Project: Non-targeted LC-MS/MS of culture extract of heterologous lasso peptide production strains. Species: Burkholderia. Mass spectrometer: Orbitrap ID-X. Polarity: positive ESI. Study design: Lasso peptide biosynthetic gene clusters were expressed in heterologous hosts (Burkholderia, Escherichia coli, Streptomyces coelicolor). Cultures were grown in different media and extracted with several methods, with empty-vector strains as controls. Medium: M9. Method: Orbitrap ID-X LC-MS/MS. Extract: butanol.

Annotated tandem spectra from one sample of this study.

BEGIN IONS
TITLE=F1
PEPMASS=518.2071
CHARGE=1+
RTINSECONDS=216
122.071 100 C6H8N3+
500.197 23 C22H24F2N9O3+
334.112 20
250.054 15 C10H6F2N5O+
218.081 14
518.209 10 precursor
185.063 8 C7H7F2N4+
283.124 8
123.079 7
70.065 6 C4H8N+
316.099 5
81.045 5 C4H5N2+
353.220 5 C18H25N8+
379.131 5
110.071 5 C5H8N3+
84.081 5 C5H10N+
139.098 4
224.076 4
509.248 4
72.081 3
71.096 3
END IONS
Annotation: Formula only (level 4): C22H25F2N9O4, [M+H]+.

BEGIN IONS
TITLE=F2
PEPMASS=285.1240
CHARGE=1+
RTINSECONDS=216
70.065 100 C4H8N+
114.055 85 C5H8NO2+
170.060 52 C11H8NO+
144.081 38 C10H10N+
130.065 38 C9H8N+
172.076 10 C11H10NO+
142.065 3
160.076 3
118.065 3
116.070 2
END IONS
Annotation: Ion formula C16H17N2O3+; adduct and structure open. Class: Carboxylic acids and derivatives. (p = 0.99)

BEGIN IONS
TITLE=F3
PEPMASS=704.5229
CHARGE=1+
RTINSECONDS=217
563.514 100 C33H72O4P+
95.087 13
81.071 12
109.103 7
97.102 5
83.087 5
294.284 5
135.118 3
121.103 3
149.134 3
93.071 2
END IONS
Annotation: Ion formula C38H75NO8P+; adduct and structure open. Class: Glycerophospholipids. (p = 0.91)

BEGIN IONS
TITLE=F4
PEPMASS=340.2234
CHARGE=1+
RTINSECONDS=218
140.143 100 C9H18N+
227.139 69 C11H19N2O3+
197.165 41 C11H21N2O+
84.080 33 C5H10N+
116.070 31 C5H10NO2+
225.160 21 C12H21N2O2+
70.065 18 C4H8N+
86.096 8 C5H12N+
141.102 7 C7H13N2O+
98.096 6 C6H12N+
136.062 4
181.133 4
72.081 3
69.070 3
END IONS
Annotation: C17H30N3O4+; most likely C17H29N3O4 as [M+H]+. No structure assigned. Class: Carboxylic acids and derivatives. (p = 0.86)

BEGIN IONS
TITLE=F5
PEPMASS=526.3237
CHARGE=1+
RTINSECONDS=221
413.242 100
183.150 93 C10H19N2O+
211.145 79 C11H19N2O2+
86.096 49 C5H12N+
316.188 42
126.055 21 C6H8NO2+
98.060 19 C5H8NO+
526.324 18 precursor
308.197 12 C16H26N3O3+
195.113 10 C10H15N2O2+
393.286 9
219.134 9 C9H19N2O4+
END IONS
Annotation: C25H44N5O7+; most likely C25H43N5O7 as [M+H]+. No structure assigned. Class: Polypeptides. (p = 0.99).
Possible structures for C25H43N5O7 [M+H]+ (probability): CC(C)CC(N)C(=O)N1CCCC1C(=O)N1CCCC1C(=O)NC(C(=O)NC(C(=O)O)C(C)C)C(C)O (in silico) (0.06) | CCC(C)C(N)C(=O)N1CCCC1C(=O)N1CCCC1C(=O)NC(C(=O)NC(C(=O)O)C(C)C)C(C)O (in silico) (0.05) | something else (0.89)

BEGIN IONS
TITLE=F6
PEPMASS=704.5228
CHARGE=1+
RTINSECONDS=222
563.515 100 C33H72O4P+
95.087 14
81.071 13
83.087 7
109.103 7
97.102 6
294.286 5
135.118 4
121.103 3
325.279 3
123.118 3
93.071 3
313.277 2
233.229 2
107.087 2
563.361 2
251.241 2
END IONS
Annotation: Ion formula C38H75NO8P+; adduct and structure open. Class: Glycerophospholipids. (p = 0.91)

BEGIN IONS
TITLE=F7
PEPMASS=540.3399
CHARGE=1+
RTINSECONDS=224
183.149 100 C10H19N2O+
211.144 67 C11H19N2O2+
427.257 54
86.096 34 C5H12N+
330.203 30 C15H28N3O5+
308.198 19 C18H28O4+•
98.060 18 C5H8NO+
540.342 10 precursor
126.055 9 C6H8NO2+
421.282 8
393.289 6
195.112 5 C10H15N2O2+
233.151 5
312.193 3
221.814 3
186.915 3
285.923 3
200.962 2
END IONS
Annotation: C26H46N5O7+; most likely C26H45N5O7 as [M+H]+. No structure assigned. Class: Polypeptides. (p = 1.00).
Possible structures for C26H45N5O7 [M+H]+ (probability): CCC(C)C(N)C(=O)N1CCCC1C(=O)N1CCCC1C(=O)NC(CC(C)C)C(=O)NC(C(=O)O)C(C)O (0.46) | CCC(C)C(N)C(=O)N1CCCC1C(=O)N1CCCC1C(=O)NC(C(=O)NC(C(=O)O)C(C)O)C(C)CC (in silico) (0.04) | CC(C)CC(N)C(=O)N1CCCC1C(=O)N1CCCC1C(=O)NC(CC(C)C)C(=O)NC(C(=O)O)C(C)O (in silico) (0.03) | something else (0.47)

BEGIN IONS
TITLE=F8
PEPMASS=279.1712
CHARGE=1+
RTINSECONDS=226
86.097 100 C5H12N+
219.059 44
137.024 19 C7H5O3+
69.070 13 C5H9+
70.065 12 C4H8N+
149.024 11
84.081 8 C5H10N+
120.081 7 C8H10N+
147.092 5 C9H11N2+
219.079 3
201.048 3
166.085 3
173.053 3
67.054 2
81.115 2
168.815 2
END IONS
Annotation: C15H23N2O3+; most likely C15H22N2O3 as [M+H]+. No structure assigned. Class: Carboxylic acids and derivatives. (p = 0.97).
Possible structures for C15H22N2O3 [M+H]+ (probability): H-Ile-Phe, CCC(C)C(N)C(=O)NC(Cc1ccccc1)C(=O)O (0.14) | H-Leu-Phe-OH, CC(C)CC(N)C(=O)NC(Cc1ccccc1)C(=O)O (0.05) | something else (0.81)

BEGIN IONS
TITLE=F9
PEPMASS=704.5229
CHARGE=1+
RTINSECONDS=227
563.515 100 C33H72O4P+
95.087 15
81.071 11
109.103 7
83.087 5
135.119 5
294.285 4
97.103 4
123.119 4
313.281 4
121.103 3
353.223 3
107.087 2
85.102 2
325.278 2
END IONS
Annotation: Ion formula C38H75NO8P+; adduct and structure open. Class: Glycerophospholipids. (p = 0.91)

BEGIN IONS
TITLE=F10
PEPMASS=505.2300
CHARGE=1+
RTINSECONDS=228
84.081 100 C5H10N+
88.076 81 C4H10NO+
105.102 56 C4H13N2O+
220.098 27 C12H14NO3+
70.065 22 C4H8N+
72.081 19 C4H10N+
313.108 16 C18H17O5+
401.135 12 C20H21N2O7+
234.125 10
89.107 8 C4H13N2+
369.215 6
129.102 6 C6H13N2O+
137.024 5 C7H5O3+
362.198 5
295.095 5
351.201 5
393.867 4
183.151 4
END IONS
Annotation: C24H33N4O8+; most likely C24H32N4O8 as [M+H]+. No structure assigned. Class: Benzene and substituted derivatives. (p = 0.97)

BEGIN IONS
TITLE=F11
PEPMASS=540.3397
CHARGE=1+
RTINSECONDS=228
183.149 100 C10H19N2O+
211.144 76 C11H19N2O2+
427.255 65 C20H35N4O6+
86.096 39 C5H12N+
330.202 33 C15H28N3O5+
308.197 23 C16H26N3O3+
98.060 18 C5H8NO+
126.055 13 C6H8NO2+
540.338 12 precursor
421.279 9 C22H37N4O4+
393.286 6
312.191 6 C15H26N3O4+
233.150 5 C10H21N2O4+
195.112 4
326.208 3
167.118 2
427.322 2
126.064 2
END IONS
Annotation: C26H46N5O7+; most likely C26H45N5O7 as [M+H]+. No structure assigned. Class: Polypeptides. (p = 1.00).
Possible structures for C26H45N5O7 [M+H]+ (probability): CCC(C)C(N)C(=O)N1CCCC1C(=O)N1CCCC1C(=O)NC(CC(C)C)C(=O)NC(C(=O)O)C(C)O (0.46) | CCC(C)C(N)C(=O)N1CCCC1C(=O)N1CCCC1C(=O)NC(C(=O)NC(C(=O)O)C(C)O)C(C)CC (in silico) (0.04) | CC(C)CC(N)C(=O)N1CCCC1C(=O)N1CCCC1C(=O)NC(CC(C)C)C(=O)NC(C(=O)O)C(C)O (in silico) (0.03) | something else (0.47)

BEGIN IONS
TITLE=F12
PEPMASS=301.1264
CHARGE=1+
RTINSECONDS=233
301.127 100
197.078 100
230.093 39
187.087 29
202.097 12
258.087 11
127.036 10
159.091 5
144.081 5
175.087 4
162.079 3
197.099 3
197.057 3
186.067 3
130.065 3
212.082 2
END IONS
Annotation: Unknown.

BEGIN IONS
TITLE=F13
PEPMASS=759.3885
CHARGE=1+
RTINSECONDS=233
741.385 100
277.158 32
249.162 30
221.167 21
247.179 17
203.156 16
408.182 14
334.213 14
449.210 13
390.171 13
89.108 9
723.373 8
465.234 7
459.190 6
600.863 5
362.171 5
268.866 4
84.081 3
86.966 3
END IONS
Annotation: No annotation.

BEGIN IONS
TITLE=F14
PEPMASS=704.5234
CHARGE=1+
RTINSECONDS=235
563.515 100 C33H72O4P+
95.087 14
81.071 10
83.087 7
109.103 6
294.286 4
121.103 4
97.103 4
313.281 4
135.119 3
123.119 3
563.359 3
85.103 2
325.279 2
353.223 2
END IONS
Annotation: Ion formula C38H75NO8P+; adduct and structure open. Class: Glycerophospholipids. (p = 0.91)

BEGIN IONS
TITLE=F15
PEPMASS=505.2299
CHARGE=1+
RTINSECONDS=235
84.080 100 C5H10N+
88.075 79 C4H10NO+
105.102 51 C4H13N2O+
220.097 30 C12H14NO3+
70.065 18 C4H8N+
401.136 8 C20H21N2O7+
369.213 7 C17H29N4O5+
72.080 7 C4H10N+
505.231 6 precursor
351.202 6
487.219 5 C24H31N4O7+
137.023 5 C7H5O3+
129.102 4 C6H13N2O+
87.091 2
353.219 2
89.107 2
END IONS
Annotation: C24H33N4O8+; most likely C24H32N4O8 as [M+H]+. No structure assigned. Class: Benzene and substituted derivatives. (p = 0.98)

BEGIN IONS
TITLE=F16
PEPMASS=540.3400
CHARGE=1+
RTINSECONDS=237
183.149 100 C10H19N2O+
427.255 92 C20H35N4O6+
211.144 78 C11H19N2O2+
86.096 46 C5H12N+
330.202 40 C15H28N3O5+
98.060 23 C5H8NO+
308.197 19 C16H26N3O3+
126.055 13 C6H8NO2+
540.337 12 precursor
312.192 12 C15H26N3O4+
421.281 8 C22H37N4O4+
233.150 7 C10H21N2O4+
195.113 5 C10H15N2O2+
215.139 4 C10H19N2O3+
326.208 4 C16H28N3O4+
167.118 4
393.287 3
427.187 2
155.155 2
409.246 2
END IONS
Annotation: C26H46N5O7+; most likely C26H45N5O7 as [M+H]+. No structure assigned. Class: Polypeptides. (p = 1.00).
Possible structures for C26H45N5O7 [M+H]+ (probability): CCC(C)C(N)C(=O)N1CCCC1C(=O)N1CCCC1C(=O)NC(CC(C)C)C(=O)NC(C(=O)O)C(C)O (0.46) | CCC(C)C(N)C(=O)N1CCCC1C(=O)N1CCCC1C(=O)NC(C(=O)NC(C(=O)O)C(C)O)C(C)CC (in silico) (0.04) | CC(C)CC(N)C(=O)N1CCCC1C(=O)N1CCCC1C(=O)NC(CC(C)C)C(=O)NC(C(=O)O)C(C)O (in silico) (0.03) | something else (0.47)

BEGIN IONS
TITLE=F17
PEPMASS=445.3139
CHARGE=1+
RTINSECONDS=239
86.096 100 C5H12N+
99.092 69 C5H11N2+
427.305 26
409.295 21
367.272 13
100.076 12 C5H10NO+
212.177 12 C11H22N3O+
141.114 12 C6H13N4+
142.098 9 C6H12N3O+
195.150 9 C11H19N2O+
128.107 7 C7H14NO+
98.084 6
82.065 5 C5H8N+
237.173 5
269.188 3
70.065 3
445.316 3 precursor
167.155 3
156.114 2
282.279 2
392.036 2
END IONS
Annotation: C20H41N6O5+; most likely C20H40N6O5 as [M+H]+. No structure assigned. Class: Carboxylic acids and derivatives. (p = 0.98)

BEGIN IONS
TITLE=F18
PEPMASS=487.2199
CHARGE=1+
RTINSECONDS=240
72.081 100 C4H10N+
84.081 78 C5H10N+
218.083 56 C15H10N2+•
70.065 33 C4H8N+
219.115 25
89.108 24 C4H13N2+
136.040 19 C7H6NO2+
351.206 17 C22H27N2O2+
487.224 14 precursor
220.099 12 C15H12N2+•
137.024 11 C7H5O3+
82.066 11 C5H8N+
190.088 10
206.083 9
235.110 8
400.157 6
263.104 5
87.092 4 C4H11N2+
127.087 4 C6H11N2O+
129.103 4 C6H13N2O+
198.160 4
382.141 4
264.136 4
154.051 4
180.103 3
181.134 3
401.138 3
188.862 3
END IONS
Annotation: C24H31N4O7+; most likely C24H30N4O7 as [M+H]+. No structure assigned. Class: Benzene and substituted derivatives. (p = 0.95)

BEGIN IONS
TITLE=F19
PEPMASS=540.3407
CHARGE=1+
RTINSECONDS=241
183.149 100 C10H19N2O+
427.255 98 C20H35N4O6+
211.144 88 C11H19N2O2+
86.096 49 C5H12N+
330.202 38 C15H28N3O5+
98.060 29 C5H8NO+
308.197 21 C16H26N3O3+
126.055 19 C6H8NO2+
540.338 16 precursor
312.192 11 C15H26N3O4+
233.150 8 C10H21N2O4+
421.282 7 C22H37N4O4+
195.113 6 C10H15N2O2+
215.139 6 C10H19N2O3+
326.208 4 C16H28N3O4+
409.244 4
393.287 3
167.117 3
427.324 3
229.153 2
167.155 2
END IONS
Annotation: C26H46N5O7+; most likely C26H45N5O7 as [M+H]+. No structure assigned. Class: Polypeptides. (p = 1.00).
Possible structures for C26H45N5O7 [M+H]+ (probability): CCC(C)C(N)C(=O)N1CCCC1C(=O)N1CCCC1C(=O)NC(CC(C)C)C(=O)NC(C(=O)O)C(C)O (0.46) | CCC(C)C(N)C(=O)N1CCCC1C(=O)N1CCCC1C(=O)NC(C(=O)NC(C(=O)O)C(C)O)C(C)CC (in silico) (0.04) | CC(C)CC(N)C(=O)N1CCCC1C(=O)N1CCCC1C(=O)NC(CC(C)C)C(=O)NC(C(=O)O)C(C)O (in silico) (0.03) | something else (0.47)

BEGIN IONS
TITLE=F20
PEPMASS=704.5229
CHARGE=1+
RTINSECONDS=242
563.515 100 C33H72O4P+
95.087 14
81.071 11
109.103 7
83.087 6
97.103 5
121.103 5
294.285 5
123.119 3
135.119 3
325.280 3
149.135 2
239.241 2
85.102 2
END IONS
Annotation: Ion formula C38H75NO8P+; adduct and structure open. Class: Glycerophospholipids. (p = 0.91)
